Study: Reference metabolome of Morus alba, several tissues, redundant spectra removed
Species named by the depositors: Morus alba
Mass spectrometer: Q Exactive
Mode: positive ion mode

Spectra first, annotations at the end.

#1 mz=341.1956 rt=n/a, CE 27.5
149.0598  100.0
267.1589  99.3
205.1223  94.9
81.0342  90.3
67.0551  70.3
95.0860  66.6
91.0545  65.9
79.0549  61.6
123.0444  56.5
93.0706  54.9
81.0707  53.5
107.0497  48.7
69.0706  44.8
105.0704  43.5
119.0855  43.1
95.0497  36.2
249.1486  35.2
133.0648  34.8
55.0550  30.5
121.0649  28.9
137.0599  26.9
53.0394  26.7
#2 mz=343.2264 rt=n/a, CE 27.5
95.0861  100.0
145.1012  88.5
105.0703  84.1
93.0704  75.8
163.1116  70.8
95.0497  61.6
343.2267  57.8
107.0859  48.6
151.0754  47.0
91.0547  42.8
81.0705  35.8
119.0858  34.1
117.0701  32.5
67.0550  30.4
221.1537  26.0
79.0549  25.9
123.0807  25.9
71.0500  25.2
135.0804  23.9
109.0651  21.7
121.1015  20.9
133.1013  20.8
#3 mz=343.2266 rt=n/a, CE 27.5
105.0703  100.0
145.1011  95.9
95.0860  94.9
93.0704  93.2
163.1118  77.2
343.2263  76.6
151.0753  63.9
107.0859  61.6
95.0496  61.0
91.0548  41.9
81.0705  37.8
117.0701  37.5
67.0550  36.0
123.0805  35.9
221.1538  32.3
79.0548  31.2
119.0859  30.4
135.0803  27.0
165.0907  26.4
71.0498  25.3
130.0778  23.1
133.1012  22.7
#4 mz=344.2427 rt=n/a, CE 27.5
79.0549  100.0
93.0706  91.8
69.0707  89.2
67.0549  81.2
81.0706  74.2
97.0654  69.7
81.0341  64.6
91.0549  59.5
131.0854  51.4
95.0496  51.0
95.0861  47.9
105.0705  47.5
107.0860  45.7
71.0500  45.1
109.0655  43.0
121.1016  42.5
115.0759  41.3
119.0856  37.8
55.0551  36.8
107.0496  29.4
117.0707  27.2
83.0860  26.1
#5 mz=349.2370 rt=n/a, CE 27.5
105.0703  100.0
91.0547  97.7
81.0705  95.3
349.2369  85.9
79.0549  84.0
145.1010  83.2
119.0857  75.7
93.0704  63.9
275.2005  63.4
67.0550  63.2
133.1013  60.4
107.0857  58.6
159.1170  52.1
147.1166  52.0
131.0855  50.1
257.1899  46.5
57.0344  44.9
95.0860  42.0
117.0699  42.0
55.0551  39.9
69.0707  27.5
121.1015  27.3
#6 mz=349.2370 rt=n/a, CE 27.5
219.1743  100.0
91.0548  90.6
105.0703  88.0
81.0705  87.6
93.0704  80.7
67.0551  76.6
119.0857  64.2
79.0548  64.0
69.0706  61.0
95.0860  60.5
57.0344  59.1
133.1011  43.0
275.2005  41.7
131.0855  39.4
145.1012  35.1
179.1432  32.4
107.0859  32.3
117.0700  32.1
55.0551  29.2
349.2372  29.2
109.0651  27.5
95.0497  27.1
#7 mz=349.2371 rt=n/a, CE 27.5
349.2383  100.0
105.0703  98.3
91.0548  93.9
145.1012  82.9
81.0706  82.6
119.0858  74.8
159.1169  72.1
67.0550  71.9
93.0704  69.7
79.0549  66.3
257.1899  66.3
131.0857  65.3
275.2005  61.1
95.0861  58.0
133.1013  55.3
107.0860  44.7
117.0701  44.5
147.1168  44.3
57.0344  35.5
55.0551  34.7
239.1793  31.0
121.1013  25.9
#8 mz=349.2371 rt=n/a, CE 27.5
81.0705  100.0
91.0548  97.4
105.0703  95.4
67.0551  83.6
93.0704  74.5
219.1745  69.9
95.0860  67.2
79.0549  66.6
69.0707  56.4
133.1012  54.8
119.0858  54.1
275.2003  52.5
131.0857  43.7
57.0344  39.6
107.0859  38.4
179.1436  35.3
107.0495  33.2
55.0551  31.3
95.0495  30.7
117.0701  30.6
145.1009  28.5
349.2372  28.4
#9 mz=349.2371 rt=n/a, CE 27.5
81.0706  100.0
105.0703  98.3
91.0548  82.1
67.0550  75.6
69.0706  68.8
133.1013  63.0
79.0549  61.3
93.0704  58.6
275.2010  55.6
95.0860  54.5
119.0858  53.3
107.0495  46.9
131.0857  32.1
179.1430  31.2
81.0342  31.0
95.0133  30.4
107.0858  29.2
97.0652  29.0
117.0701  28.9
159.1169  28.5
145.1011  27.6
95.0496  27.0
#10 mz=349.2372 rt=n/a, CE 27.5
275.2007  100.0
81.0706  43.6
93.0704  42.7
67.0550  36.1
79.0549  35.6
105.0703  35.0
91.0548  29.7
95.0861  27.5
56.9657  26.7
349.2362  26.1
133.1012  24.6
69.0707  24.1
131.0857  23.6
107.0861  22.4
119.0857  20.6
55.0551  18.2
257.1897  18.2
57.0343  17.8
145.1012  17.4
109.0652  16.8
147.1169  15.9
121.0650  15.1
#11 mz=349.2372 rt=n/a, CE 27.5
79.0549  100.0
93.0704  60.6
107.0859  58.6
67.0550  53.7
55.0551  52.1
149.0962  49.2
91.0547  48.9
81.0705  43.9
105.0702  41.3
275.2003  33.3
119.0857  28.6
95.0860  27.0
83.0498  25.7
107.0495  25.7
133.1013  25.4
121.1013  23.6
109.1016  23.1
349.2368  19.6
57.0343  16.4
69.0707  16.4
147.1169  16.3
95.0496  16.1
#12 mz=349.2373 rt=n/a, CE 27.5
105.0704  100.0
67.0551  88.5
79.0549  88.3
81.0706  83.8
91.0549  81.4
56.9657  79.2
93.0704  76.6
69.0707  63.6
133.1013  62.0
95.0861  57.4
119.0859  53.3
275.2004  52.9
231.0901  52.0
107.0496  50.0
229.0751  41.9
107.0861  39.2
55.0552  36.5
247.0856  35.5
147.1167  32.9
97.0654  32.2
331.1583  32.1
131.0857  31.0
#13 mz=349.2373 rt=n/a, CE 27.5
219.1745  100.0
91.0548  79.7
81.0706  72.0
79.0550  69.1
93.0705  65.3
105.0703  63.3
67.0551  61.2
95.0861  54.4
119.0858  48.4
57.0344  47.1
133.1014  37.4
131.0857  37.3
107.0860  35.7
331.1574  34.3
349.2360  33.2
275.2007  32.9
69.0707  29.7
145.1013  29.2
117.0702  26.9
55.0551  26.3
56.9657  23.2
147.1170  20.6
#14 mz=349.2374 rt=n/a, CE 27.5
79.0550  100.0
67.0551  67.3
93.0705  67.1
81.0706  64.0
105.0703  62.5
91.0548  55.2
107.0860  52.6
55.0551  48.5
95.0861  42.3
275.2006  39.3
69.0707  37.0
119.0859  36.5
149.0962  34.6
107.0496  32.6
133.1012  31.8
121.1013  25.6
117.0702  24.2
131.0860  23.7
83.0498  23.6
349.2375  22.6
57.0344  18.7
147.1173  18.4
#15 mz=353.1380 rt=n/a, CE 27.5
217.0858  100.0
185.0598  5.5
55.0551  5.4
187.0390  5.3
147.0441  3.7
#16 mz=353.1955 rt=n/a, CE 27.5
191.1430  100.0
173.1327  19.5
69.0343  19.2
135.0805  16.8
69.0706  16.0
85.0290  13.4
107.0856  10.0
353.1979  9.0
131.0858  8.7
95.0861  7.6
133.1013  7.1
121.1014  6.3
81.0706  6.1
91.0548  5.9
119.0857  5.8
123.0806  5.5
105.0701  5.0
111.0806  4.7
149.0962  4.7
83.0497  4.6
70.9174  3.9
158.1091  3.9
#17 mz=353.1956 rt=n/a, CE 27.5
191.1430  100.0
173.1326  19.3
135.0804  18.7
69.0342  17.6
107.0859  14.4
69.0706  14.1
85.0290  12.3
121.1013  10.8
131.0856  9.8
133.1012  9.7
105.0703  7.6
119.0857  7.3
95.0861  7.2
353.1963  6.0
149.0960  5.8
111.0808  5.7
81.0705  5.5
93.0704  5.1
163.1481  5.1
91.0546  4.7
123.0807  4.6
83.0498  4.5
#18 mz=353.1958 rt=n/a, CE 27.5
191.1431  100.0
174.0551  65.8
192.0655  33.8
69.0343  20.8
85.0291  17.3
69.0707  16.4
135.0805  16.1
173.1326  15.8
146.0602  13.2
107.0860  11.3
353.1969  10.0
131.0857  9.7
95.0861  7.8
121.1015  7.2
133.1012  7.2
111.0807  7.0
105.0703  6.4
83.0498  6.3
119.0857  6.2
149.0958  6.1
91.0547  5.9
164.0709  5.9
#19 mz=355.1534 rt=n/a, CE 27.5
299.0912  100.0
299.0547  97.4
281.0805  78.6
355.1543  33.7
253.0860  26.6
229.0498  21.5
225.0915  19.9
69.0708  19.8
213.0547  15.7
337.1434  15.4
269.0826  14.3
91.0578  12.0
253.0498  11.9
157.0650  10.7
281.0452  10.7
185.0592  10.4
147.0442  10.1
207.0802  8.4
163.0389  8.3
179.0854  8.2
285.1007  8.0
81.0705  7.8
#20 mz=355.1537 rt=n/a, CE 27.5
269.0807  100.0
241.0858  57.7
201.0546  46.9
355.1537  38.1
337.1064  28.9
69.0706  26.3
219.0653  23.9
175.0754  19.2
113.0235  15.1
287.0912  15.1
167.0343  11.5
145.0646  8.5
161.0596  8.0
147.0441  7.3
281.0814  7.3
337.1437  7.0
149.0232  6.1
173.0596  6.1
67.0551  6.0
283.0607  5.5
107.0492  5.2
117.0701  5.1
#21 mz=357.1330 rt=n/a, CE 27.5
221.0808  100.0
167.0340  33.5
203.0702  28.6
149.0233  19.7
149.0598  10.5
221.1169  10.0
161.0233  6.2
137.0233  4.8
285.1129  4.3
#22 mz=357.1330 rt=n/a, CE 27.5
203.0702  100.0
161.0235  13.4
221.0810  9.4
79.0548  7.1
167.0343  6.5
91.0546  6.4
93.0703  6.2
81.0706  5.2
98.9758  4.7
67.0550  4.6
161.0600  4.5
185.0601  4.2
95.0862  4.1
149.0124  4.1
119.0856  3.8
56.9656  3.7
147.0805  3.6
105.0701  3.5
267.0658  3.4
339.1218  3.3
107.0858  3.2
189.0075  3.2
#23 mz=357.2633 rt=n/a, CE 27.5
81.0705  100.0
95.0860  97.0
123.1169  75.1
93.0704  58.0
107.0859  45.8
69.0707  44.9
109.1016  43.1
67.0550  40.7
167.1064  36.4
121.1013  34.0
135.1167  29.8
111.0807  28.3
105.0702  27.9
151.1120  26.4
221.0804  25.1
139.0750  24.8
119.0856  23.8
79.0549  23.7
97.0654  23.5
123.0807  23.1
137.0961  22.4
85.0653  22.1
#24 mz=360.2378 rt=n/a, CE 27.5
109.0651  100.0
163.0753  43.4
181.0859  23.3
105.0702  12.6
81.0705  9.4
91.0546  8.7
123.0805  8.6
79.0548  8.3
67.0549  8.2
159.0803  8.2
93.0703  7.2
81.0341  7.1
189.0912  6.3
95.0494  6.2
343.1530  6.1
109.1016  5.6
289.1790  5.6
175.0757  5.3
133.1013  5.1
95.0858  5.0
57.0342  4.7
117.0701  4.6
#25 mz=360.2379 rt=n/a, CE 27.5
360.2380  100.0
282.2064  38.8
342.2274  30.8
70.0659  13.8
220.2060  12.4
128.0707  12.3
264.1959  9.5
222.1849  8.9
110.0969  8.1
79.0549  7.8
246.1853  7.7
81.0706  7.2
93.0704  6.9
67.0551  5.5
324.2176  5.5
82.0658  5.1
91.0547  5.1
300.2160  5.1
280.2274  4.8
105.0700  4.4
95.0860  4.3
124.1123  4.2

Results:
1 (341.1956): The ion is C18H29O6+.
Fragment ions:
  53.0394 C4H5+
  55.0550 C4H7+
  67.0551 C5H7+
  69.0706 C5H9+
  79.0549 C6H7+
  81.0342 C5H5O+
  81.0707 C6H9+
  91.0545 C7H7+
  93.0706 C7H9+
  95.0497 C6H7O+
  95.0860 C7H11+
  105.0704 C8H9+
  107.0497 C7H7O+
  119.0855 C9H11+
  121.0649 C8H9O+
  123.0444 C7H7O2+
  133.0648 C9H9O+
  137.0599 C8H9O2+
  149.0598 C9H9O2+
  205.1223 C13H17O2+
  249.1486 C15H21O3+
  267.1589 C15H23O4+
2 (343.2264): The ion is C22H31O3+.
Fragment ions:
  67.0550 C5H7+
  71.0500 C4H7O+
  79.0549 C6H7+
  81.0705 C6H9+
  91.0547 C7H7+
  93.0704 C7H9+
  95.0497 C6H7O+
  95.0861 C7H11+
  105.0703 C8H9+
  107.0859 C8H11+
  109.0651 C7H9O+
  117.0701 C9H9+
  119.0858 C9H11+
  121.1015 C9H13+
  123.0807 C8H11O+
  133.1013 C10H13+
  135.0804 C9H11O+
  145.1012 C11H13+
  151.0754 C9H11O2+
  163.1116 C11H15O+
  221.1537 C14H21O2+
  343.2267 C22H31O3+ (precursor)
3 (343.2266): The ion is C22H31O3+.
Fragment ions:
  67.0550 C5H7+
  71.0498 C4H7O+
  79.0548 C6H7+
  81.0705 C6H9+
  91.0548 C7H7+
  93.0704 C7H9+
  95.0496 C6H7O+
  95.0860 C7H11+
  105.0703 C8H9+
  107.0859 C8H11+
  117.0701 C9H9+
  119.0859 C9H11+
  123.0805 C8H11O+
  130.0778 C10H10+•
  133.1012 C10H13+
  135.0803 C9H11O+
  145.1011 C11H13+
  151.0753 C9H11O2+
  163.1118 C11H15O+
  165.0907 C10H13O2+
  221.1538 C14H21O2+
  343.2263 C22H31O3+ (precursor)
4 (344.2427): Likely formula C18H30O5 ([M+NH4]+, ion C18H34NO5+).
Fragment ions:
  55.0551 C4H7+
  67.0549 C5H7+
  69.0707 C5H9+
  71.0500 C4H7O+
  79.0549 C6H7+
  81.0341 C5H5O+
  81.0706 C6H9+
  83.0860 C6H11+
  91.0549 C7H7+
  93.0706 C7H9+
  95.0496 C6H7O+
  95.0861 C7H11+
  97.0654 C6H9O+
  105.0705 C8H9+
  107.0496 C7H7O+
  107.0860 C8H11+
  109.0655 C7H9O+
  115.0759 C6H11O2+
  117.0707 C9H9+
  119.0856 C9H11+
  121.1016 C9H13+
  131.0854 C10H11+
5 (349.2370): The ion is C21H33O4+.
Fragment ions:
  55.0551 C4H7+
  57.0344 C3H5O+
  67.0550 C5H7+
  69.0707 C5H9+
  79.0549 C6H7+
  81.0705 C6H9+
  91.0547 C7H7+
  93.0704 C7H9+
  95.0860 C7H11+
  105.0703 C8H9+
  107.0857 C8H11+
  117.0699 C9H9+
  119.0857 C9H11+
  121.1015 C9H13+
  131.0855 C10H11+
  133.1013 C10H13+
  145.1010 C11H13+
  147.1166 C11H15+
  159.1170 C12H15+
  257.1899 C18H25O+
  275.2005 C18H27O2+
  349.2369 C21H33O4+ (precursor)
6 (349.2370): The ion is C21H33O4+.
Fragment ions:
  55.0551 C4H7+
  57.0344 C3H5O+
  67.0551 C5H7+
  69.0706 C5H9+
  79.0548 C6H7+
  81.0705 C6H9+
  91.0548 C7H7+
  93.0704 C7H9+
  95.0497 C6H7O+
  95.0860 C7H11+
  105.0703 C8H9+
  107.0859 C8H11+
  109.0651 C7H9O+
  117.0700 C9H9+
  119.0857 C9H11+
  131.0855 C10H11+
  133.1011 C10H13+
  145.1012 C11H13+
  179.1432 C12H19O+
  219.1743 C15H23O+
  275.2005 C18H27O2+
  349.2372 C21H33O4+ (precursor)
7 (349.2371): The ion is C21H33O4+.
Fragment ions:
  55.0551 C4H7+
  57.0344 C3H5O+
  67.0550 C5H7+
  79.0549 C6H7+
  81.0706 C6H9+
  91.0548 C7H7+
  93.0704 C7H9+
  95.0861 C7H11+
  105.0703 C8H9+
  107.0860 C8H11+
  117.0701 C9H9+
  119.0858 C9H11+
  121.1013 C9H13+
  131.0857 C10H11+
  133.1013 C10H13+
  145.1012 C11H13+
  147.1168 C11H15+
  159.1169 C12H15+
  239.1793 C18H23+
  257.1899 C18H25O+
  275.2005 C18H27O2+
  349.2383 C21H33O4+ (precursor)
8 (349.2371): The ion is C21H33O4+.
Fragment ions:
  55.0551 C4H7+
  57.0344 C3H5O+
  67.0551 C5H7+
  69.0707 C5H9+
  79.0549 C6H7+
  81.0705 C6H9+
  91.0548 C7H7+
  93.0704 C7H9+
  95.0495 C6H7O+
  95.0860 C7H11+
  105.0703 C8H9+
  107.0495 C7H7O+
  107.0859 C8H11+
  117.0701 C9H9+
  119.0858 C9H11+
  131.0857 C10H11+
  133.1012 C10H13+
  145.1009 C11H13+
  179.1436 C12H19O+
  219.1745 C15H23O+
  275.2003 C18H27O2+
  349.2372 C21H33O4+ (precursor)
Possible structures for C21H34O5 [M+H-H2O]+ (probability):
  CCC=CCC1C(=O)C=CC1CCCCCCCC(=O)OCC(O)CO, p=0.38
  none of these, p=0.62
9 (349.2371): The ion is C21H33O4+.
Fragment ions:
  67.0550 C5H7+
  69.0706 C5H9+
  79.0549 C6H7+
  81.0342 C5H5O+
  81.0706 C6H9+
  91.0548 C7H7+
  93.0704 C7H9+
  95.0133 C5H3O2+
  95.0496 C6H7O+
  95.0860 C7H11+
  97.0652 C6H9O+
  105.0703 C8H9+
  107.0495 C7H7O+
  107.0858 C8H11+
  117.0701 C9H9+
  119.0858 C9H11+
  131.0857 C10H11+
  133.1013 C10H13+
  145.1011 C11H13+
  159.1169 C12H15+
  179.1430 C12H19O+
  275.2010 C18H27O2+
Possible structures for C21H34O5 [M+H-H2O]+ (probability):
  CCC=CCC1C(=O)C=CC1CCCCCCCC(=O)OCC(O)CO, p=0.38
  none of these, p=0.62
10 (349.2372): The ion is C21H33O4+.
Fragment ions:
  55.0551 C4H7+
  57.0343 C3H5O+
  67.0550 C5H7+
  69.0707 C5H9+
  79.0549 C6H7+
  81.0706 C6H9+
  91.0548 C7H7+
  93.0704 C7H9+
  95.0861 C7H11+
  105.0703 C8H9+
  107.0861 C8H11+
  109.0652 C7H9O+
  119.0857 C9H11+
  121.0650 C8H9O+
  131.0857 C10H11+
  133.1012 C10H13+
  145.1012 C11H13+
  147.1169 C11H15+
  257.1897 C18H25O+
  275.2007 C18H27O2+
  349.2362 C21H33O4+ (precursor)
Possible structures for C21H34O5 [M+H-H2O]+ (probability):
  CCC=CCC1C(=O)C=CC1CCCCCCCC(=O)OCC(O)CO, p=0.38
  none of these, p=0.62
11 (349.2372): The ion is C21H33O4+.
Fragment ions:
  55.0551 C4H7+
  57.0343 C3H5O+
  67.0550 C5H7+
  69.0707 C5H9+
  79.0549 C6H7+
  81.0705 C6H9+
  83.0498 C5H7O+
  91.0547 C7H7+
  93.0704 C7H9+
  95.0496 C6H7O+
  95.0860 C7H11+
  105.0702 C8H9+
  107.0495 C7H7O+
  107.0859 C8H11+
  109.1016 C8H13+
  119.0857 C9H11+
  121.1013 C9H13+
  133.1013 C10H13+
  147.1169 C11H15+
  149.0962 C10H13O+
  275.2003 C18H27O2+
  349.2368 C21H33O4+ (precursor)
Possible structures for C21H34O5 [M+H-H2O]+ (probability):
  CCC=CCC1C(=O)C=CC1CCCCCCCC(=O)OCC(O)CO, p=0.38
  none of these, p=0.62
12 (349.2373): The ion is C21H33O4+.
Fragment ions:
  55.0552 C4H7+
  67.0551 C5H7+
  69.0707 C5H9+
  79.0549 C6H7+
  81.0706 C6H9+
  91.0549 C7H7+
  93.0704 C7H9+
  95.0861 C7H11+
  97.0654 C6H9O+
  105.0704 C8H9+
  107.0496 C7H7O+
  107.0861 C8H11+
  119.0859 C9H11+
  131.0857 C10H11+
  133.1013 C10H13+
  147.1167 C11H15+
  275.2004 C18H27O2+
13 (349.2373): The ion is C21H33O4+.
Fragment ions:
  55.0551 C4H7+
  57.0344 C3H5O+
  67.0551 C5H7+
  69.0707 C5H9+
  79.0550 C6H7+
  81.0706 C6H9+
  91.0548 C7H7+
  93.0705 C7H9+
  95.0861 C7H11+
  105.0703 C8H9+
  107.0860 C8H11+
  117.0702 C9H9+
  119.0858 C9H11+
  131.0857 C10H11+
  133.1014 C10H13+
  145.1013 C11H13+
  147.1170 C11H15+
  219.1745 C15H23O+
  275.2007 C18H27O2+
  349.2360 C21H33O4+ (precursor)
14 (349.2374): The ion is C21H33O4+.
Fragment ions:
  55.0551 C4H7+
  57.0344 C3H5O+
  67.0551 C5H7+
  69.0707 C5H9+
  79.0550 C6H7+
  81.0706 C6H9+
  83.0498 C5H7O+
  91.0548 C7H7+
  93.0705 C7H9+
  95.0861 C7H11+
  105.0703 C8H9+
  107.0496 C7H7O+
  107.0860 C8H11+
  117.0702 C9H9+
  119.0859 C9H11+
  121.1013 C9H13+
  131.0860 C10H11+
  133.1012 C10H13+
  147.1173 C11H15+
  149.0962 C10H13O+
  275.2006 C18H27O2+
  349.2375 C21H33O4+ (precursor)
Possible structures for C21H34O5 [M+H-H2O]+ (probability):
  CCC=CCC1C(=O)C=CC1CCCCCCCC(=O)OCC(O)CO, p=0.38
  none of these, p=0.62
15 (353.1380): The ion is C21H21O5+.
Fragment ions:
  55.0551 C4H7+
  185.0598 C12H9O2+
  187.0390 C11H7O3+
  217.0858 C13H13O3+
16 (353.1955): The ion is C19H29O6+.
Fragment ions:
  69.0343 C4H5O+
  69.0706 C5H9+
  81.0706 C6H9+
  83.0497 C5H7O+
  85.0290 C4H5O2+
  91.0548 C7H7+
  95.0861 C7H11+
  105.0701 C8H9+
  107.0856 C8H11+
  111.0806 C7H11O+
  119.0857 C9H11+
  121.1014 C9H13+
  123.0806 C8H11O+
  131.0858 C10H11+
  133.1013 C10H13+
  135.0805 C9H11O+
  149.0962 C10H13O+
  173.1327 C13H17+
  191.1430 C13H19O+
  353.1979 C19H29O6+ (precursor)
17 (353.1956): The ion is C19H29O6+.
Fragment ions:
  69.0342 C4H5O+
  69.0706 C5H9+
  81.0705 C6H9+
  83.0498 C5H7O+
  85.0290 C4H5O2+
  91.0546 C7H7+
  93.0704 C7H9+
  95.0861 C7H11+
  105.0703 C8H9+
  107.0859 C8H11+
  111.0808 C7H11O+
  119.0857 C9H11+
  121.1013 C9H13+
  123.0807 C8H11O+
  131.0856 C10H11+
  133.1012 C10H13+
  135.0804 C9H11O+
  149.0960 C10H13O+
  163.1481 C12H19+
  173.1326 C13H17+
  191.1430 C13H19O+
  353.1963 C19H29O6+ (precursor)
18 (353.1958): The ion is C19H29O6+.
Fragment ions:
  69.0343 C4H5O+
  69.0707 C5H9+
  83.0498 C5H7O+
  85.0291 C4H5O2+
  91.0547 C7H7+
  95.0861 C7H11+
  105.0703 C8H9+
  107.0860 C8H11+
  111.0807 C7H11O+
  119.0857 C9H11+
  121.1015 C9H13+
  131.0857 C10H11+
  133.1012 C10H13+
  135.0805 C9H11O+
  149.0958 C10H13O+
  173.1326 C13H17+
  191.1431 C13H19O+
  353.1969 C19H29O6+ (precursor)
19 (355.1534): The ion is C21H23O5+.
Fragment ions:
  69.0708 C5H9+
  81.0705 C6H9+
  147.0442 C9H7O2+
  157.0650 C11H9O+
  163.0389 C9H7O3+
  179.0854 C14H11+
  185.0592 C12H9O2+
  207.0802 C15H11O+
  213.0547 C13H9O3+
  225.0915 C15H13O2+
  229.0498 C13H9O4+
  253.0498 C15H9O4+
  253.0860 C16H13O3+
  281.0805 C17H13O4+
  299.0912 C17H15O5+
  337.1434 C21H21O4+
  355.1543 C21H23O5+ (precursor)
20 (355.1537): The ion is C21H23O5+.
Fragment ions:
  67.0551 C5H7+
  69.0706 C5H9+
  107.0492 C7H7O+
  113.0235 C5H5O3+
  117.0701 C9H9+
  145.0646 C10H9O+
  147.0441 C9H7O2+
  149.0232 C8H5O3+
  161.0596 C10H9O2+
  167.0343 C8H7O4+
  173.0596 C11H9O2+
  175.0754 C11H11O2+
  201.0546 C12H9O3+
  219.0653 C12H11O4+
  241.0858 C15H13O3+
  269.0807 C16H13O4+
  281.0814 C17H13O4+
  283.0607 C16H11O5+
  287.0912 C16H15O5+
  337.1437 C21H21O4+
  355.1537 C21H23O5+ (precursor)
21 (357.1330): Likely formula C20H20O6 ([M+H]+, ion C20H21O6+).
Fragment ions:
  137.0233 C7H5O3+
  149.0233 C8H5O3+
  149.0598 C9H9O2+
  161.0233 C9H5O3+
  167.0340 C8H7O4+
  203.0702 C12H11O3+
  221.0808 C12H13O4+
  221.1169 C13H17O3+
  285.1129 C17H17O4+
22 (357.1330): Likely formula C20H20O6 ([M+H]+, ion C20H21O6+). Class: Linear 1,3-diarylpropanoids.
Fragment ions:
  67.0550 C5H7+
  79.0548 C6H7+
  81.0706 C6H9+
  91.0546 C7H7+
  93.0703 C7H9+
  95.0862 C7H11+
  161.0235 C9H5O3+
  161.0600 C10H9O2+
  167.0343 C8H7O4+
  185.0601 C12H9O2+
  203.0702 C12H11O3+
  221.0810 C12H13O4+
23 (357.2633): Likely formula C20H36O5 ([M+H]+, ion C20H37O5+).
Fragment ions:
  67.0550 C5H7+
  69.0707 C5H9+
  79.0549 C6H7+
  81.0705 C6H9+
  85.0653 C5H9O+
  93.0704 C7H9+
  95.0860 C7H11+
  97.0654 C6H9O+
  105.0702 C8H9+
  107.0859 C8H11+
  109.1016 C8H13+
  111.0807 C7H11O+
  119.0856 C9H11+
  121.1013 C9H13+
  123.0807 C8H11O+
  123.1169 C9H15+
  135.1167 C10H15+
  137.0961 C9H13O+
  139.0750 C8H11O2+
  151.1120 C10H15O+
  167.1064 C10H15O2+
24 (360.2378): Likely formula C18H30O6 ([M+NH4]+, ion C18H34NO6+).
Fragment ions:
  57.0342 C3H5O+
  67.0549 C5H7+
  79.0548 C6H7+
  81.0341 C5H5O+
  81.0705 C6H9+
  91.0546 C7H7+
  93.0703 C7H9+
  95.0494 C6H7O+
  95.0858 C7H11+
  105.0702 C8H9+
  109.0651 C7H9O+
  109.1016 C8H13+
  117.0701 C9H9+
  123.0805 C8H11O+
  133.1013 C10H13+
  159.0803 C11H11O+
  163.0753 C10H11O2+
  175.0757 C11H11O2+
  181.0859 C10H13O3+
  189.0912 C12H13O2+
25 (360.2379): Likely formula C18H33NO6 ([M+H]+, ion C18H34NO6+).
Fragment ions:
  67.0551 C5H7+
  70.0659 C4H8N+
  79.0549 C6H7+
  81.0706 C6H9+
  82.0658 C5H8N+
  91.0547 C7H7+
  93.0704 C7H9+
  95.0860 C7H11+
  105.0700 C8H9+
  110.0969 C7H12N+
  124.1123 C8H14N+
  128.0707 C6H10NO2+
  220.2060 C15H26N+
  222.1849 C14H24NO+
  246.1853 C16H24NO+
  264.1959 C16H26NO2+
  280.2274 C17H30NO2+
  282.2064 C16H28NO3+
  324.2176 C18H30NO4+
  342.2274 C18H32NO5+
  360.2380 C18H34NO6+ (precursor)
